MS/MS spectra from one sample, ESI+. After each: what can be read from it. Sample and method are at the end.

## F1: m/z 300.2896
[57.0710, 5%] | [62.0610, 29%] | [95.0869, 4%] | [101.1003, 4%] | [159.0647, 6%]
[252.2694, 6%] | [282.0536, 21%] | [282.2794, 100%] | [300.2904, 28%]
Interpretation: Ion formula C18H38NO2+; adduct and structure open. Confidence 1.00. It comes off at 13.1 min.
Annotated peaks: m/z 57.0710 C4H9+; m/z 62.0610 C2H8NO+; m/z 95.0869 C7H11+; m/z 252.2694 C17H34N+ loss of CH4O2; m/z 282.2794 C18H36NO+ loss of H2O; m/z 300.2904 C18H38NO2+ precursor
Ranked candidates for C18H37NO2 [M+H]+: 3-dehydro-sphinganine, CCCCCCCCCCCCCCCC(=O)C(N)CO (0.17); CCCCCCCCCCCC(O)CC(=O)NCC(C)C (in silico) (0.07); other (0.76)

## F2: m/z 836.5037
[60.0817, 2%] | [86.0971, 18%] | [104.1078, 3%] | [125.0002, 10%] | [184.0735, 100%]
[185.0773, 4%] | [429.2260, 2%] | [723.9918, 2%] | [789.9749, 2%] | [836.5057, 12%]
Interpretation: Not annotated. It comes off at 13.1 min.

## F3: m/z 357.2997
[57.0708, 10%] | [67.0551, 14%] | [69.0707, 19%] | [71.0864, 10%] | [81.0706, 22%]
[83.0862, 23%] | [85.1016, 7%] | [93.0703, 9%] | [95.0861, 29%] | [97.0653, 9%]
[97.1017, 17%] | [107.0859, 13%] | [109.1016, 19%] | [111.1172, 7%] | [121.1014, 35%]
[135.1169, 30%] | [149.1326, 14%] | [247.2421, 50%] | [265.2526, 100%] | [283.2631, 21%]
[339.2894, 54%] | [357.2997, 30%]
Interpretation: MG 18:1, C21H40O4, [M+H]+ (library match). Belongs to monoacylglycerol. It comes off at 13.1 min.
Annotated peaks: m/z 57.0708 C4H9+; m/z 67.0551 C5H7+; m/z 69.0707 C5H9+; m/z 71.0864 C5H11+; m/z 81.0706 C6H9+; m/z 83.0862 C6H11+; m/z 85.1016 C6H13+; m/z 93.0703 C7H9+; m/z 95.0861 C7H11+; m/z 97.0653 C6H9O+; m/z 97.1017 C7H13+; m/z 107.0859 C8H11+; m/z 109.1016 C8H13+; m/z 111.1172 C8H15+; m/z 121.1014 C9H13+; m/z 135.1169 C10H15+; m/z 149.1326 C11H17+; m/z 247.2421 C18H31+; m/z 265.2526 C18H33O+ loss of C3H8O3; m/z 339.2894 C21H39O3+ loss of H2O; m/z 357.2997 C21H41O4+ precursor

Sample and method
Sample origin: Mus musculus
Instrument: Q Exactive
Sample metadata: method: reverse phase LC, Q Exactive, positive mode; genotype: wild type; material: whole brain; extract: chloroform lipid extract, 3x diluted
Project: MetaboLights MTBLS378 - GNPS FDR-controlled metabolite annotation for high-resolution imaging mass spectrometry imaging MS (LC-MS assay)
Keywords: GNPS Metabolomics MetaboLights
MassIVE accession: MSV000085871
